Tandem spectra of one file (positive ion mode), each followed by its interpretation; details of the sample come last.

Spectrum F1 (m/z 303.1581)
# Dominant (over 60%)
113.0594 [C6H9O2+] 303.1581 [C18H23O4+ precursor]
# Major (25 to 60%)
69.9740 181.0492 [C9H9O4+] 248.1041 [C14H16O4+•]
# Minor (5 to 25%)
153.0183 [C7H5O4+] 163.1117 [C11H15O+]
# Trace (up to 5%)
67.0549 [C5H7+] 69.0336 [C4H5O+] 81.0699 148.0880 174.9759 195.0652 249.2590 262.0768
What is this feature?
Ion formula C18H23O4+; adduct and structure open. Confidence 0.99. Retention time: 11.3 min.
Ranked candidates for C18H22O4 [M+H]+: Solanapyrone A, COc1cc(C2C(C)C=CC3CCCCC32)oc(=O)c1C=O 4%; prosolanapyrone III, CC=CC=CCCCCC=Cc1cc(OC)c(C=O)c(=O)o1 4%; C=C1CCC(=C(C)C)CC1CC1=C(O)C(=O)C(OC)=CC1=O 3%; other 89%

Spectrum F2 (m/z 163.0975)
# Dominant (over 60%)
122.0711 [C6H8N3+ (C2H3N lost)] 163.0975 [C8H11N4+ precursor]
# Major (25 to 60%)
54.0341 [C3H4N+] 81.0446 [C4H5N2+ (C4H6N2 lost)] 82.0524 123.0790 [C6H9N3+•] 136.0868 [C7H10N3+ (HCN lost)]
# Minor (5 to 25%)
95.0602 [C5H7N2+ (C3H4N2 lost)] 121.0636 140.0816
# Trace (up to 5%)
98.0711 123.0548
What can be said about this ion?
Ion formula C8H11N4+; adduct and structure open. Confidence 1.00. Retention time: 11.3 min.

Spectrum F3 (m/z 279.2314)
# Dominant (over 60%)
81.0698 [C6H9+] 95.0853 [C7H11+]
# Major (25 to 60%)
67.0543 [C5H7+] 109.1009 [C8H13+] 149.0230 279.2302 [C18H31O2+ precursor]
# Minor (5 to 25%)
55.0544 [C4H7+] 57.0700 [C4H9+] 61.9300 69.0699 [C5H9+] 83.0853 [C6H11+] 93.0697 [C7H9+] 97.0641 [C6H9O+] 99.0804 [C6H11O+] 105.0698 [C8H9+] 107.0851 [C8H11+] 119.0857 [C9H11+] 121.1007 [C9H13+] 123.1170 [C9H15+] 140.0339 147.1163 [C11H15+] 219.0563 253.1172 266.2633 274.0642
Best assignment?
Ion formula C18H31O2+; adduct and structure open. Class: Fatty Acyls. Confidence 1.00. Retention time: 11.3 min.

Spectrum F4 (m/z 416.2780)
# Dominant (over 60%)
58.0653 [C3H8N+] 200.0915 [C9H14NO4+] 398.2682 [C25H36NO3+ (H2O lost)]
# Major (25 to 60%)
134.0962 [C9H12N+] 156.1015 [C8H14NO2+] 214.1066 [C10H16NO4+] 312.1693
# Minor (5 to 25%)
105.0695 [C8H9+] 115.0863 119.0850 [C9H11+] 143.0811 161.1319 [C12H17+] 163.1477 [C12H19+] 168.1017 [C9H14NO2+] 170.1168 [C9H16NO2+] 171.1484 182.1168 [C10H16NO2+] 189.1023 199.1434 238.1539 256.1815 [C18H24O+•] 313.1731 326.2106 [C21H28NO2+ (C4H10O2 lost)] 330.1803 344.2215 [C21H30NO3+ (C4H8O lost)] 380.2569 [C25H34NO2+ (2 H2O lost)] 399.2708
# Trace (up to 5%)
132.0804 [C9H10N+] 145.1012 [C11H13+] 213.1635 [C16H21+] 215.1103 217.0967 225.1636 [C17H21+] 302.2130 398.2217 416.2802 [C25H38NO4+ precursor]
What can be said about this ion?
Likely formula C25H37NO4 ([M+H]+, ion C25H38NO4+). Confidence 0.99. Retention time: 11.3 min.
Ranked candidates for C25H37NO4 [M+H]+: CC1CC(C)C2C(C=CC(C3(C)OC3C)C2C(=O)C2=C(O)C(C(C)C)N(C)C2=O)C1 27%; other 73%

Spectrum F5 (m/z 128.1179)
# Dominant (over 60%)
111.0915 [C6H11N2+ (NH3 lost)]
# Minor (5 to 25%)
59.0606 [C2H7N2+ (C4H7N lost)] 70.0651 [C4H8N+ (C2H6N2 lost)] 85.0759 [C4H9N2+ (C2H5N lost)] 112.0946 128.1180 [C6H14N3+ precursor]
# Trace (up to 5%)
84.0805
What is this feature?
Ion formula C6H14N3+; adduct and structure open. Confidence 1.00. Retention time: 11.3 min.
Ranked candidates for C6H13N3 [M+H]+: (2-methyl-1,4,5,6-tetrahydropyrimidin-6-yl)methanamine, CC1=NCCC(CN)N1 12%; 3-(3-aminopropylamino)propanenitrile, N#CCCNCCCN 6%; other 82%

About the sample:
Organism or sample type: Alternaria
Mass spectrometer: Q Exactive
Preparation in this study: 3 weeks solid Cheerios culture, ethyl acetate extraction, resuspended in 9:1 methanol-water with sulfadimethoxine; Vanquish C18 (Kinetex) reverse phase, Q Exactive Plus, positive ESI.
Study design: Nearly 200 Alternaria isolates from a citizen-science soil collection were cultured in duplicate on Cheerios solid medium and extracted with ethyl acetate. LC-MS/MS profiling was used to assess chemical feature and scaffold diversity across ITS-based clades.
Extract: ethyl acetate
Material: fungal culture extract
Time: 3 weeks
Method: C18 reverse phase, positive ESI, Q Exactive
Dataset: Chemical and Genetic Fungal Diversity
MassIVE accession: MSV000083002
